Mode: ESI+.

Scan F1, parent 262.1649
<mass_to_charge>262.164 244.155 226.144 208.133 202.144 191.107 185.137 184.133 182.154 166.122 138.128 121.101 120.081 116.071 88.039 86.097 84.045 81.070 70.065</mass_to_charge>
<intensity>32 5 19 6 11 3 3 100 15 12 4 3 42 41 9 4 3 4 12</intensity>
<assignment>"C12H24NO5+ (precursor)" "C12H22NO4+ (loss of H2O)" "C12H20NO3+ (loss of 2 H2O)" "C12H18NO2+ (loss of 3 H2O)" "C10H20NO3+ (loss of C2H4O2)" "" "" "C10H18NO2+ (loss of C2H6O3)" "C11H20NO+ (loss of CH4O4)" "C10H16NO+ (loss of C2H8O4)" "C9H16N+ (loss of C3H8O5)" "" "C8H10N+ (loss of C4H14O5)" "C5H10NO2+ (loss of C7H14O3)" "C3H6NO2+ (loss of C9H18O3)" "" "" "" "C4H8N+ (loss of C8H16O5)"</assignment>
C12H24NO5+; most likely C12H23NO5 as [M+H]+. No structure assigned. Confidence 1.00. RT 133 s.

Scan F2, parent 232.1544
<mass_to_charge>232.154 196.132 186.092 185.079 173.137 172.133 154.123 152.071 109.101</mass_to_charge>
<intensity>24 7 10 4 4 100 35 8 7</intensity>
<assignment>"C11H22NO4+ (precursor)" "C11H18NO2+ (loss of 2 H2O)" "" "" "" "C9H18NO2+ (loss of C2H4O2)" "C9H16NO+ (loss of C2H6O3)" "C8H10NO2+ (loss of C3H12O2)" "C8H13+ (loss of C3H9NO4)"</assignment>
The ion is C11H22NO4+. Confidence 1.00. RT 133 s.

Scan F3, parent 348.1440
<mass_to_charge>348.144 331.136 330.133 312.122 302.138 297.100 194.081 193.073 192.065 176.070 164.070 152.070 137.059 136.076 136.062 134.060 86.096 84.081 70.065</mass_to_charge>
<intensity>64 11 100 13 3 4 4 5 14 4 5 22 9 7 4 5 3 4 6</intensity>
<assignment>"C18H22NO6+ (precursor)" "" "C18H20NO5+ (loss of H2O)" "C18H18NO4+ (loss of 2 H2O)" "" "" "" "" "C10H10NO3+ (loss of C8H12O3)" "C10H10NO2+ (loss of C8H12O4)" "C9H10NO2+ (loss of C9H12O4)" "C8H10NO2+ (loss of C10H12O4)" "C8H9O2+" "C8H10NO+" "" "C8H8NO+" "" "C5H10N+" "C4H8N+"</assignment>
C18H22NO6+; most likely C18H21NO6 as [M+H]+. No structure assigned. Confidence 0.78. RT 142 s.

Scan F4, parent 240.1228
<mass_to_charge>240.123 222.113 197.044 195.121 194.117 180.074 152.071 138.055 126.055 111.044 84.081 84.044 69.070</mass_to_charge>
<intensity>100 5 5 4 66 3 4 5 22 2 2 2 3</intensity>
<assignment>"C12H18NO4+ (precursor)" "C12H16NO3+ (loss of H2O)" "" "" "C11H16NO2+ (loss of CH2O2)" "" "C8H10NO2+ (loss of C4H8O2)" "C7H8NO2+ (loss of C5H10O2)" "C6H8NO2+ (loss of C6H10O2)" "" "" "" ""</assignment>
C12H18NO4+; most likely C12H17NO4 as [M+H]+. No structure assigned. Class: Carboxylic acids and derivatives. Confidence 0.97. RT 142 s.

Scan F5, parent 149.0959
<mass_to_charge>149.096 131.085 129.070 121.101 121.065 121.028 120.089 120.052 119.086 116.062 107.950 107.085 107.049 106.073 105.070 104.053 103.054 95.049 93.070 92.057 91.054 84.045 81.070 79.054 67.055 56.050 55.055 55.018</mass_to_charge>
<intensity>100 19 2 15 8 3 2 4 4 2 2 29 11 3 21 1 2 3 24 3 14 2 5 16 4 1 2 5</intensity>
<assignment>"C10H13O+ (precursor)" "C10H11+ (loss of H2O)" "" "C9H13+ (loss of CO)" "C8H9O+ (loss of C2H4)" "" "" "" "C9H11+ (loss of CH2O)" "" "" "C8H11+ (loss of C2H2O)" "C7H7O+ (loss of C3H6)" "" "C8H9+ (loss of C2H4O)" "" "C8H7+ (loss of C2H6O)" "C6H7O+ (loss of C4H6)" "C7H9+ (loss of C3H4O)" "" "C7H7+ (loss of C3H6O)" "" "C6H9+ (loss of C4H4O)" "C6H7+ (loss of C4H6O)" "C5H7+ (loss of C5H6O)" "" "C4H7+ (loss of C6H6O)" "C3H3O+ (loss of C7H10)"</assignment>
The ion is C10H13O+. Confidence 1.00. RT 145 s.

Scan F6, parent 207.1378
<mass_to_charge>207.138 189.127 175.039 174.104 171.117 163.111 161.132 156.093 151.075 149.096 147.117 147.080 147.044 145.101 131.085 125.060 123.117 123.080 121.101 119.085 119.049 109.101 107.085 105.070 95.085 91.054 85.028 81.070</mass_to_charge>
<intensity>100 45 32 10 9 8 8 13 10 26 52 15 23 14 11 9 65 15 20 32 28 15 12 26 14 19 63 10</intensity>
<assignment>"C13H19O2+ (precursor)" "C13H17O+ (loss of H2O)" "" "C12H14O+•" "C13H15+ (loss of 2 H2O)" "C11H15O+ (loss of C2H4O)" "C12H17+ (loss of CH2O2)" "C12H12+•" "C9H11O2+ (loss of C4H8)" "C10H13O+ (loss of C3H6O)" "C11H15+ (loss of C2H4O2)" "C10H11O+ (loss of C3H8O)" "" "C11H13+ (loss of C2H6O2)" "C10H11+ (loss of C3H8O2)" "C7H9O2+ (loss of C6H10)" "C9H15+ (loss of C4H4O2)" "C8H11O+ (loss of C5H8O)" "C9H13+ (loss of C4H6O2)" "C9H11+ (loss of C4H8O2)" "C8H7O+ (loss of C5H12O)" "C8H13+ (loss of C5H6O2)" "C8H11+ (loss of C5H8O2)" "C8H9+ (loss of C5H10O2)" "C7H11+ (loss of C6H8O2)" "C7H7+ (loss of C6H12O2)" "C4H5O2+ (loss of C9H14)" "C6H9+ (loss of C7H10O2)"</assignment>
The ion is C13H19O2+. Confidence 1.00. RT 146 s.

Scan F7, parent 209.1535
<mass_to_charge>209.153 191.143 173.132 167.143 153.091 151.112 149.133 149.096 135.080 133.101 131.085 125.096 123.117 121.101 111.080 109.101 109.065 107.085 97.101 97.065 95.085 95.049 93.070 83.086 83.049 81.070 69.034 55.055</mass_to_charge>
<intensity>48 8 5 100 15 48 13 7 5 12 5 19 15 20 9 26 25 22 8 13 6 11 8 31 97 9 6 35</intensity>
<assignment>"C13H21O2+ (precursor)" "C13H19O+ (loss of H2O)" "C13H17+ (loss of 2 H2O)" "C11H19O+ (loss of C2H2O)" "C9H13O2+ (loss of C4H8)" "C10H15O+ (loss of C3H6O)" "C11H17+ (loss of C2H4O2)" "C10H13O+ (loss of C3H8O)" "C9H11O+ (loss of C4H10O)" "C10H13+ (loss of C3H8O2)" "C10H11+ (loss of C3H10O2)" "C8H13O+ (loss of C5H8O)" "C9H15+ (loss of C4H6O2)" "C9H13+ (loss of C4H8O2)" "C7H11O+ (loss of C6H10O)" "C8H13+ (loss of C5H8O2)" "C7H9O+ (loss of C6H12O)" "C8H11+ (loss of C5H10O2)" "C7H13+ (loss of C6H8O2)" "C6H9O+ (loss of C7H12O)" "C7H11+ (loss of C6H10O2)" "C6H7O+ (loss of C7H14O)" "C7H9+ (loss of C6H12O2)" "C6H11+ (loss of C7H10O2)" "C5H7O+ (loss of C8H14O)" "C6H9+ (loss of C7H12O2)" "C4H5O+ (loss of C9H16O)" "C4H7+ (loss of C9H14O2)"</assignment>
The ion is C13H21O2+. Confidence 1.00. RT 148 s.

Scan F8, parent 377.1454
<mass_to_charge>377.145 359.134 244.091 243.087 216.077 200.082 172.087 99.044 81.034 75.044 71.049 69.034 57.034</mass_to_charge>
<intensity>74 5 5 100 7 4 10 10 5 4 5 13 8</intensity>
<assignment>"C17H21N4O6+ (precursor)" "C17H19N4O5+ (loss of H2O)" "" "C12H11N4O2+ (loss of C5H10O4)" "C11H10N3O2+ (loss of C6H11NO4)" "C11H10N3O+ (loss of C6H11NO5)" "C10H10N3+" "C5H7O2+" "C5H5O+" "C3H7O2+" "C4H7O+" "C4H5O+" "C3H5O+"</assignment>
[M+H]+, C17H20N4O6, Cc1cc2nc3c(=O)[nH]c(=O)nc-3n(CC(O)C(O)C(O)CO)c2cc1C, Riboflavin [level 2]. Class: Pteridines and derivatives. RT 149 s.

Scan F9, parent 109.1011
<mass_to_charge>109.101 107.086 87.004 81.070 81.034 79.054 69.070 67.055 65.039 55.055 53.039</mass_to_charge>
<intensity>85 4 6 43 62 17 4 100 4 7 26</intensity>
<assignment>"C8H13+ (precursor)" "" "" "C6H9+ (loss of C2H4)" "" "C6H7+ (loss of C2H6)" "" "C5H7+ (loss of C3H6)" "" "C4H7+ (loss of C4H6)" "C4H5+ (loss of C4H8)"</assignment>
The ion is C8H13+. Confidence 1.00. RT 150 s.

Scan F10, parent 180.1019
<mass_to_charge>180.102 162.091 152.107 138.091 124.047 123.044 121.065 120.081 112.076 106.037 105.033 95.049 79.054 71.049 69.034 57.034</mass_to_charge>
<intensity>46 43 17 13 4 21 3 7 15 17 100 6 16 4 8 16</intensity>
<assignment>"C10H14NO2+ (precursor)" "C10H12NO+ (loss of H2O)" "C9H14NO+ (loss of CO)" "C8H12NO+ (loss of C2H2O)" "" "C7H7O2+ (loss of C3H7N)" "" "C8H10N+ (loss of C2H4O2)" "C6H10NO+ (loss of C4H4O)" "" "C7H5O+ (loss of C3H9NO)" "C6H7O+ (loss of C4H7NO)" "C6H7+ (loss of C4H7NO2)" "" "C4H5O+ (loss of C6H9NO)" "C3H5O+ (loss of C7H9NO)"</assignment>
The ion is C10H14NO2+. Confidence 1.00. RT 152 s.

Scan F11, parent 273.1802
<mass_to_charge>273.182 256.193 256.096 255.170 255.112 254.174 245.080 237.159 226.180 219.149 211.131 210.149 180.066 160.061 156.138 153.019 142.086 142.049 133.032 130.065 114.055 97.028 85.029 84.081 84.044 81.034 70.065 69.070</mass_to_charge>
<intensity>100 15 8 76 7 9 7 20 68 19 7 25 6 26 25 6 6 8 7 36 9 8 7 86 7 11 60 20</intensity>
<assignment>"C13H25N2O4+ (precursor)" "" "" "C13H23N2O3+ (loss of H2O)" "" "" "" "C13H21N2O2+ (loss of 2 H2O)" "" "C13H19N2O+ (loss of 3 H2O)" "" "C12H20NO2+ (loss of CH5NO2)" "" "C6H10NO4+ (loss of C7H15N)" "C9H18NO+ (loss of C4H7NO3)" "" "C7H12NO2+ (loss of C6H13NO2)" "C6H8NO3+ (loss of C7H17NO)" "" "C9H8N+ (loss of C4H17NO4)" "C5H8NO2+ (loss of C8H17NO2)" "C5H5O2+ (loss of C8H20N2O2)" "C4H5O2+ (loss of C9H20N2O2)" "C5H10N+ (loss of C8H15NO4)" "C4H6NO+ (loss of C9H19NO3)" "C5H5O+ (loss of C8H20N2O3)" "C4H8N+" "C5H9+"</assignment>
Tentative composition C13H25N2O4+. Confidence 0.90. RT 152 s.

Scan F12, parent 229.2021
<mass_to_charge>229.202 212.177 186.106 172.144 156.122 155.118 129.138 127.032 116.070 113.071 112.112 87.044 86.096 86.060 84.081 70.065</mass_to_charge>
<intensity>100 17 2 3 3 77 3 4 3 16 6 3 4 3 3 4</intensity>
<assignment>"C11H25N4O+ (precursor)" "C11H22N3O+ (loss of NH3)" "" "C8H18N3O+ (loss of C3H7N)" "" "C8H15N2O+ (loss of C3H10N2)" "" "" "" "C5H9N2O+ (loss of C6H16N2)" "C7H14N+ (loss of C4H11N3O)" "" "C5H12N+ (loss of C6H13N3O)" "C4H8NO+ (loss of C7H17N3)" "C5H10N+ (loss of C6H15N3O)" "C4H8N+ (loss of C7H17N3O)"</assignment>
C11H25N4O+; most likely C11H24N4O as [M+H]+. No structure assigned. Confidence 0.92. RT 158 s.
Possible structures for C11H24N4O [M+H]+ (probability): NCCCNCCCCN1CCCNC1=O (in silico) 0.15 | N-(3-aminopropyl)-N'-(3-isocyanatopropyl)butane-1,4-diamine, NCCCNCCCCNCCCN=C=O 0.03 | something else 0.82

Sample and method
Source given for the study: C57BL/6N
Acquired on: Q Exactive
Preparation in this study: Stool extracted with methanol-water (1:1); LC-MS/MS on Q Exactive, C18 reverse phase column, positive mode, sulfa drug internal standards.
Extract: methanol-water (1:1)
Material: control food
Time: post stress
Latitude and longitude as deposited: 42.06 N, 87.67 W
Method: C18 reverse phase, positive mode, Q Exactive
Dataset: ONR Primary - Stool
Tags: sleep, GNPS, ONR, Stool, Metabolomics
Accession: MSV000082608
